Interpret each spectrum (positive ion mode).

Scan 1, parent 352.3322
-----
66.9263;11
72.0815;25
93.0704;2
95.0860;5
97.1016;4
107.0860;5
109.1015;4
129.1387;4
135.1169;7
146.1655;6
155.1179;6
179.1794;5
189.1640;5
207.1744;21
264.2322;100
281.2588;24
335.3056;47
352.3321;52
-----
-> Ion C21H42N3O+, likely [M+H]+ of C21H41N3O; structure open. RT 592 s.
Fragment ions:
72.0815: C4H10N+
95.0860: C7H11+
107.0860: C8H11+
109.1015: C8H13+
129.1387: C7H17N2+
135.1169: C10H15+
146.1655: C7H20N3+
155.1179: C8H15N2O+ (C13H27N lost)
179.1794: C13H23+ (C8H19N3O lost)
189.1640: C14H21+ (C7H21N3O lost)
207.1744: C14H23O+ (C7H19N3 lost)
264.2322: C17H30NO+ (C4H12N2 lost)
281.2588: C17H33N2O+ (C4H9N lost)
352.3321: precursor

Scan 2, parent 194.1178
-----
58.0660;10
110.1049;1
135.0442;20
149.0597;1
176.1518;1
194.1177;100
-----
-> Ion C11H16NO2+, likely [M+H]+ of C11H15NO2; structure open. RT 625 s.
Structure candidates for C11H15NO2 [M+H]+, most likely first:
1,3-Benzodioxolylbutanamine, CCC(N)Cc1ccc2c(c1)OCO2: 35%
3-[[ethyl(methyl)amino]methyl]benzoic acid, CCN(C)Cc1cccc(C(=O)O)c1: 5%
not listed: 60%
Fragment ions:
58.0660: C3H8N+ (C8H8O2 lost)
135.0442: C8H7O2+ (C3H9N lost)
149.0597: C9H9O2+ (C2H7N lost)
194.1177: precursor

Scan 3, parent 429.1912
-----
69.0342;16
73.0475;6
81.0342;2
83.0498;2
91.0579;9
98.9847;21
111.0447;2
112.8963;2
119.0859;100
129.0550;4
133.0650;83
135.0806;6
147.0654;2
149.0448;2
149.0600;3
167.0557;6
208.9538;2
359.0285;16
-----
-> Composition C24H29O7+; not identified further. RT 579 s.
Fragment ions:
69.0342: C4H5O+
119.0859: C9H11+
129.0550: C6H9O3+
133.0650: C9H9O+
135.0806: C9H11O+
167.0557: C5H11O6+

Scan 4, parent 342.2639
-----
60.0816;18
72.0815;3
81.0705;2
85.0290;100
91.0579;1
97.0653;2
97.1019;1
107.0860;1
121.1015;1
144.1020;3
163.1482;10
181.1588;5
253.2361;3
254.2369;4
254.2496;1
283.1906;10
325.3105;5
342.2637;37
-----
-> Fragments are those of a acylcarnitine. Mass fits CAR 12:1, C19H35NO4, as [M+H]+. Double-bond position and branching are not determined. RT 608 s.
Fragment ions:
60.0816: C3H10N+
85.0290: C4H5O2+
163.1482: C12H19+ (C7H17NO4 lost)
181.1588: C12H21O+ (C7H15NO3 lost)
283.1906: C16H27O4+ (C3H9N lost)
342.2637: precursor

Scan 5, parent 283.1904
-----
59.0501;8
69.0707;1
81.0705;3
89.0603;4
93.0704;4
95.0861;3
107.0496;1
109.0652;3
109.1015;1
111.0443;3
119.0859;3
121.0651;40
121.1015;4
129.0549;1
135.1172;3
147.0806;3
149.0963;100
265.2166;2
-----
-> Ion C16H27O4+, likely [M+H]+ of C16H26O4; structure open. RT 612 s.
Fragment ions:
59.0501: C3H7O+
121.0651: C8H9O+ (C8H18O3 lost)
149.0963: C10H13O+ (C6H14O3 lost)

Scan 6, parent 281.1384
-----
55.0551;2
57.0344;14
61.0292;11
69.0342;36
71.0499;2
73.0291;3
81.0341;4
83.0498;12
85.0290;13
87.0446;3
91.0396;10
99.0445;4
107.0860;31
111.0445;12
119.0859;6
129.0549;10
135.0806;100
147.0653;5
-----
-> Composition C15H21O5+; not identified further. RT 631 s.
Structure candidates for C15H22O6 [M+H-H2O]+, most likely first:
Cc1ccc(C2OC(CO)C(O)C(C(O)CO)O2)cc1C: 27%
Cc1ccc(C2OCC(O)C(C(O)C(O)CO)O2)cc1C: 9%
Cc1ccc(C2OCC(O)C(C(O)C(O)CO)O2)c(C)c1: 7%
not listed: 57%
Fragment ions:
57.0344: C3H5O+
61.0292: C2H5O2+
69.0342: C4H5O+
81.0341: C5H5O+
83.0498: C5H7O+ (C10H14O4 lost)
85.0290: C4H5O2+ (C11H16O3 lost)
91.0396: C3H7O3+ (C12H14O2 lost)
107.0860: C8H11+ (C7H10O5 lost)
111.0445: C6H7O2+ (C9H14O3 lost)
119.0859: C9H11+ (C6H10O5 lost)
129.0549: C6H9O3+ (C9H12O2 lost)
135.0806: C9H11O+ (C6H10O4 lost)
147.0653: C6H11O4+ (C9H10O lost)

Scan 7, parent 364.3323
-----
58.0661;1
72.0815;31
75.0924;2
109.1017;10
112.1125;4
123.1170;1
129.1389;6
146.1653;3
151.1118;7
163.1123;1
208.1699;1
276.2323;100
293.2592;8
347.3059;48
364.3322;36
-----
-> Ion C22H42N3O+, likely [M+H]+ of C22H41N3O; structure open. RT 595 s.
Structure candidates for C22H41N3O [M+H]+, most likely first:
CC(C)=CCCC(C)=CCCC(C)=CC(=O)NCCCNCCCCN (in silico): 10%
CC(C)=CCCC(C)=CCCC(C)=CC(=O)NCCCCNCCCN (in silico): 4%
not listed: 86%
Fragment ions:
72.0815: C4H10N+
109.1017: C8H13+
112.1125: C7H14N+
129.1389: C7H17N2+
151.1118: C10H15O+
276.2323: C18H30NO+ (C4H12N2 lost)
293.2592: C18H33N2O+ (C4H9N lost)
347.3059: C22H39N2O+ (NH3 lost)
364.3322: precursor

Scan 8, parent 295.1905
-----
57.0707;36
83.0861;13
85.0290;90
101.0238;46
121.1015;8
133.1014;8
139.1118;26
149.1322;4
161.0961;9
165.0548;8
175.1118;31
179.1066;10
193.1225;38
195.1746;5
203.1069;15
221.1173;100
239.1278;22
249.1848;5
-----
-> Ion C17H27O4+, likely [M+H]+ of C17H26O4; structure open. RT 622 s.
Fragment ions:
57.0707: C4H9+
83.0861: C6H11+
85.0290: C4H5O2+
101.0238: C4H5O3+ (C13H22O lost)
121.1015: C9H13+ (C8H14O4 lost)
133.1014: C10H13+ (C7H14O4 lost)
139.1118: C9H15O+ (C8H12O3 lost)
149.1322: C11H17+ (C6H10O4 lost)
161.0961: C11H13O+ (C6H14O3 lost)
165.0548: C9H9O3+ (C8H18O lost)
175.1118: C12H15O+ (C5H12O3 lost)
179.1066: C11H15O2+ (C6H12O2 lost)
193.1225: C12H17O2+ (C5H10O2 lost)
195.1746: C13H23O+ (C4H4O3 lost)
221.1173: C13H17O3+ (C4H10O lost)
239.1278: C13H19O4+ (C4H8 lost)

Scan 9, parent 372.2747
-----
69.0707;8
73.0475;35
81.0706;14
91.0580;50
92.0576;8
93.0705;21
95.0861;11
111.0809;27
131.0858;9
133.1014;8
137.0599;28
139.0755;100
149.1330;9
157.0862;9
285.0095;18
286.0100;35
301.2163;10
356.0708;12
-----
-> Ion C20H38NO5+, likely [M+NH4]+ of C20H34O5; structure open. RT 618 s.
Fragment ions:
69.0707: C5H9+
81.0706: C6H9+
93.0705: C7H9+
95.0861: C7H11+
111.0809: C7H11O+
131.0858: C10H11+
133.1014: C10H13+
137.0599: C8H9O2+
139.0755: C8H11O2+
149.1330: C11H17+
157.0862: C8H13O3+
301.2163: C20H29O2+ (H9NO3 lost)

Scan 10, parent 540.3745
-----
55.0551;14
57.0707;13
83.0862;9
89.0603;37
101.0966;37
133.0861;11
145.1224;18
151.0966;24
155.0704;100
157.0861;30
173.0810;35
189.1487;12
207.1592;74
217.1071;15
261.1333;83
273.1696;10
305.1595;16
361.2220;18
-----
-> Ion C26H54NO10+, likely [M+NH4]+ of C26H50O10; structure open. RT 628 s.
Structure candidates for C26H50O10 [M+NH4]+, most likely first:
bis[2-[2-(2-butoxyethoxy)ethoxy]ethyl] hexanedioate, CCCCOCCOCCOCCOC(=O)CCCCC(=O)OCCOCCOCCOCCCC: 47%
not listed: 53%
Fragment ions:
55.0551: C4H7+
57.0707: C4H9+
83.0862: C6H11+
89.0603: C4H9O2+
101.0966: C6H13O+
133.0861: C6H13O3+
145.1224: C8H17O2+
151.0966: C6H15O4+
155.0704: C8H11O3+
157.0861: C8H13O3+
173.0810: C8H13O4+
189.1487: C10H21O3+
207.1592: C10H23O4+
217.1071: C10H17O5+
261.1333: C12H21O6+

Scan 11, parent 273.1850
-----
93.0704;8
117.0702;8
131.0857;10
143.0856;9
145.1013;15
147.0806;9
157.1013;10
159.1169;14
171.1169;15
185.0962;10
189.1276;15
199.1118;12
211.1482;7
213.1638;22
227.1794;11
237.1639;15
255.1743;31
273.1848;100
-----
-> Composition C18H25O2+; not identified further. RT 615 s.
Fragment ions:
93.0704: C7H9+ (C11H16O2 lost)
117.0702: C9H9+ (C9H16O2 lost)
131.0857: C10H11+ (C8H14O2 lost)
143.0856: C11H11+ (C7H14O2 lost)
145.1013: C11H13+ (C7H12O2 lost)
147.0806: C10H11O+ (C8H14O lost)
157.1013: C12H13+ (C6H12O2 lost)
159.1169: C12H15+ (C6H10O2 lost)
171.1169: C13H15+ (C5H10O2 lost)
185.0962: C13H13O+ (C5H12O lost)
189.1276: C13H17O+ (C5H8O lost)
199.1118: C14H15O+ (C4H10O lost)
211.1482: C16H19+ (C2H6O2 lost)
213.1638: C16H21+ (C2H4O2 lost)
227.1794: C17H23+ (CH2O2 lost)
237.1639: C18H21+ (2 H2O lost)
255.1743: C18H23O+ (H2O lost)
273.1848: precursor

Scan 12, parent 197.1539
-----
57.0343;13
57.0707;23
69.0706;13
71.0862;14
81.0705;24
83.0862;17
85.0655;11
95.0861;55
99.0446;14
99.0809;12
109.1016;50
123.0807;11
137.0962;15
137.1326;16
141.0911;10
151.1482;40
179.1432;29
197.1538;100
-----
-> Composition C12H21O2+; not identified further. RT 639 s.
Fragment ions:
57.0343: C3H5O+ (C9H16O lost)
57.0707: C4H9+ (C8H12O2 lost)
69.0706: C5H9+ (C7H12O2 lost)
71.0862: C5H11+ (C7H10O2 lost)
81.0705: C6H9+ (C6H12O2 lost)
83.0862: C6H11+ (C6H10O2 lost)
85.0655: C5H9O+ (C7H12O lost)
95.0861: C7H11+ (C5H10O2 lost)
99.0446: C5H7O2+ (C7H14 lost)
99.0809: C6H11O+ (C6H10O lost)
109.1016: C8H13+ (C4H8O2 lost)
123.0807: C8H11O+ (C4H10O lost)
137.0962: C9H13O+ (C3H8O lost)
137.1326: C10H17+ (C2H4O2 lost)
141.0911: C8H13O2+ (C4H8 lost)
151.1482: C11H19+ (CH2O2 lost)
179.1432: C12H19O+ (H2O lost)
197.1538: precursor

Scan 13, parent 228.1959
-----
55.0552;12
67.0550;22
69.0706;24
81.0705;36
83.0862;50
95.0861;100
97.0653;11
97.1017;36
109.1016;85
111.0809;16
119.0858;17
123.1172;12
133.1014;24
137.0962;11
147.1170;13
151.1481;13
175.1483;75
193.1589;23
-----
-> Composition C13H26NO2+; not identified further. RT 595 s.
Fragment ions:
55.0552: C4H7+ (C9H19NO2 lost)
67.0550: C5H7+ (C8H19NO2 lost)
69.0706: C5H9+ (C8H17NO2 lost)
81.0705: C6H9+ (C7H17NO2 lost)
83.0862: C6H11+ (C7H15NO2 lost)
95.0861: C7H11+ (C6H15NO2 lost)
97.0653: C6H9O+ (C7H17NO lost)
97.1017: C7H13+ (C6H13NO2 lost)
109.1016: C8H13+ (C5H13NO2 lost)
111.0809: C7H11O+ (C6H15NO lost)
119.0858: C9H11+ (C4H15NO2 lost)
123.1172: C9H15+ (C4H11NO2 lost)
133.1014: C10H13+ (C3H13NO2 lost)
147.1170: C11H15+ (C2H11NO2 lost)
151.1481: C11H19+ (C2H7NO2 lost)
175.1483: C13H19+ (2 H2O + NH3 lost)
193.1589: C13H21O+ (H2O + NH3 lost)

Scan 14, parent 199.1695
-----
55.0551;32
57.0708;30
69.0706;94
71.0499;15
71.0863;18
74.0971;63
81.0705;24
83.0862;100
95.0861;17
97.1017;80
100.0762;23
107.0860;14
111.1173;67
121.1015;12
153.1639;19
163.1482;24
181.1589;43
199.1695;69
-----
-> Ion C12H23O2+, likely [M+H]+ of C12H22O2; structure open. RT 632 s.
Structure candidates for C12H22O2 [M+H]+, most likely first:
5-Dodecanolide, CCCCCCCC1CCCC(=O)O1: 6%
oct-7-enyl 2-methylpropanoate, C=CCCCCCCOC(=O)C(C)C: 4%
not listed: 90%
Fragment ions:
55.0551: C4H7+ (C8H16O2 lost)
57.0708: C4H9+ (C8H14O2 lost)
69.0706: C5H9+ (C7H14O2 lost)
71.0499: C4H7O+ (C8H16O lost)
71.0863: C5H11+ (C7H12O2 lost)
81.0705: C6H9+ (C6H14O2 lost)
83.0862: C6H11+ (C6H12O2 lost)
95.0861: C7H11+ (C5H12O2 lost)
97.1017: C7H13+ (C5H10O2 lost)
107.0860: C8H11+ (C4H12O2 lost)
111.1173: C8H15+ (C4H8O2 lost)
121.1015: C9H13+ (C3H10O2 lost)
153.1639: C11H21+ (CH2O2 lost)
163.1482: C12H19+ (2 H2O lost)
181.1589: C12H21O+ (H2O lost)
199.1695: precursor

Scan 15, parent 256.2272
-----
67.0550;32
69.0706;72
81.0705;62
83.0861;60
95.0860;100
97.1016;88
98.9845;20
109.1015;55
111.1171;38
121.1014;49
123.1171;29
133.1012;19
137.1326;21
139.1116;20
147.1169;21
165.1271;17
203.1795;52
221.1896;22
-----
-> Composition C15H30NO2+; not identified further. RT 629 s.
Fragment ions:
67.0550: C5H7+ (C10H23NO2 lost)
69.0706: C5H9+ (C10H21NO2 lost)
81.0705: C6H9+ (C9H21NO2 lost)
83.0861: C6H11+ (C9H19NO2 lost)
95.0860: C7H11+ (C8H19NO2 lost)
97.1016: C7H13+ (C8H17NO2 lost)
109.1015: C8H13+ (C7H17NO2 lost)
111.1171: C8H15+ (C7H15NO2 lost)
121.1014: C9H13+ (C6H17NO2 lost)
123.1171: C9H15+ (C6H15NO2 lost)
133.1012: C10H13+ (C5H17NO2 lost)
137.1326: C10H17+ (C5H13NO2 lost)
139.1116: C9H15O+ (C6H15NO lost)
203.1795: C15H23+ (2 H2O + NH3 lost)

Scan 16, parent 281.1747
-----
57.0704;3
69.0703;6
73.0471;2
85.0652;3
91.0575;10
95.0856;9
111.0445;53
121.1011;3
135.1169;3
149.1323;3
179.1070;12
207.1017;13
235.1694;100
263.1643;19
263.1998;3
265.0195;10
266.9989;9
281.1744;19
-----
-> Composition C16H25O4+; not identified further. RT 596 s.
Fragment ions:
69.0703: C5H9+
95.0856: C7H11+ (C9H14O4 lost)
111.0445: C6H7O2+ (C10H18O2 lost)
179.1070: C11H15O2+ (C5H10O2 lost)
207.1017: C12H15O3+ (C4H10O lost)
235.1694: C15H23O2+ (CH2O2 lost)
263.1643: C16H23O3+ (H2O lost)
281.1744: precursor

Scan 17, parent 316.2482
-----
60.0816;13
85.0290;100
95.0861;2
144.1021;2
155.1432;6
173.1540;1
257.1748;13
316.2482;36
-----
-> Lipid CAR 10:0 (C17H33NO4, [M+H]+), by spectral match. RT 582 s.
Fragment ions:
60.0816: C3H10N+
85.0290: C4H5O2+
95.0861: C7H11+
144.1021: C7H14NO2+ (C10H20O2 lost)
155.1432: C10H19O+ (C7H15NO3 lost)
257.1748: C14H25O4+ (C3H9N lost)
316.2482: precursor

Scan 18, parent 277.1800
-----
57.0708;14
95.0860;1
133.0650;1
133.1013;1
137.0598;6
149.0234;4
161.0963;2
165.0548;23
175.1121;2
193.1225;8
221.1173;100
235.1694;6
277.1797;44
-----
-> Composition C17H25O3+; not identified further. RT 635 s.
Fragment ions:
57.0708: C4H9+
137.0598: C8H9O2+ (C9H16O lost)
165.0548: C9H9O3+ (C8H16 lost)
193.1225: C12H17O2+ (C5H8O lost)
221.1173: C13H17O3+ (C4H8 lost)
235.1694: C15H23O2+ (C2H2O lost)
277.1797: precursor

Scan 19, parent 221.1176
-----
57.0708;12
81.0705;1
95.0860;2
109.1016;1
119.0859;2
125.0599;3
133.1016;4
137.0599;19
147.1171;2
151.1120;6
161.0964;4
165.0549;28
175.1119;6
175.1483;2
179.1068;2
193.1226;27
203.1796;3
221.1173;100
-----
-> Composition C13H17O3+; not identified further. RT 635 s.
Fragment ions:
57.0708: C4H9+ (C9H8O3 lost)
81.0705: C6H9+ (C7H8O3 lost)
95.0860: C7H11+ (C6H6O3 lost)
109.1016: C8H13+ (C5H4O3 lost)
119.0859: C9H11+ (C4H6O3 lost)
125.0599: C7H9O2+ (C6H8O lost)
133.1016: C10H13+ (C3H4O3 lost)
137.0599: C8H9O2+ (C5H8O lost)
147.1171: C11H15+ (C2H2O3 lost)
151.1120: C10H15O+ (C3H2O2 lost)
161.0964: C11H13O+ (C2H4O2 lost)
165.0549: C9H9O3+ (C4H8 lost)
175.1119: C12H15O+ (CH2O2 lost)
179.1068: C11H15O2+ (C2H2O lost)
193.1226: C12H17O2+ (CO lost)
221.1173: precursor

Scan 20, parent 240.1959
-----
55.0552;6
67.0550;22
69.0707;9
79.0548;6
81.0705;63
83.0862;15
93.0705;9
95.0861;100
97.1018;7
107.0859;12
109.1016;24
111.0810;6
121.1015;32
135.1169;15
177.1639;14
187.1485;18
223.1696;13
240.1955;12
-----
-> Composition C14H26NO2+; not identified further. RT 582 s.
Fragment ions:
55.0552: C4H7+ (C10H19NO2 lost)
67.0550: C5H7+ (C9H19NO2 lost)
69.0707: C5H9+ (C9H17NO2 lost)
79.0548: C6H7+ (C8H19NO2 lost)
81.0705: C6H9+ (C8H17NO2 lost)
83.0862: C6H11+ (C8H15NO2 lost)
93.0705: C7H9+ (C7H17NO2 lost)
95.0861: C7H11+ (C7H15NO2 lost)
97.1018: C7H13+ (C7H13NO2 lost)
107.0859: C8H11+ (C6H15NO2 lost)
109.1016: C8H13+ (C6H13NO2 lost)
111.0810: C7H11O+ (C7H15NO lost)
121.1015: C9H13+ (C5H13NO2 lost)
135.1169: C10H15+ (C4H11NO2 lost)
177.1639: C13H21+ (CH5NO2 lost)
187.1485: C14H19+ (2 H2O + NH3 lost)
223.1696: C14H23O2+ (NH3 lost)
240.1955: precursor

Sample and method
Study organism: Bathymodiolus antarcticus|1684310
MS platform: Q Exactive
Preparation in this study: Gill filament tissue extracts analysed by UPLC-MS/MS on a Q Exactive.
This injection: material: gill filament
Project: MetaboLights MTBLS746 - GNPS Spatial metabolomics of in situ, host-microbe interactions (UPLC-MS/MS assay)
Tags: GNPS Metabolomics MetaboLights
Repository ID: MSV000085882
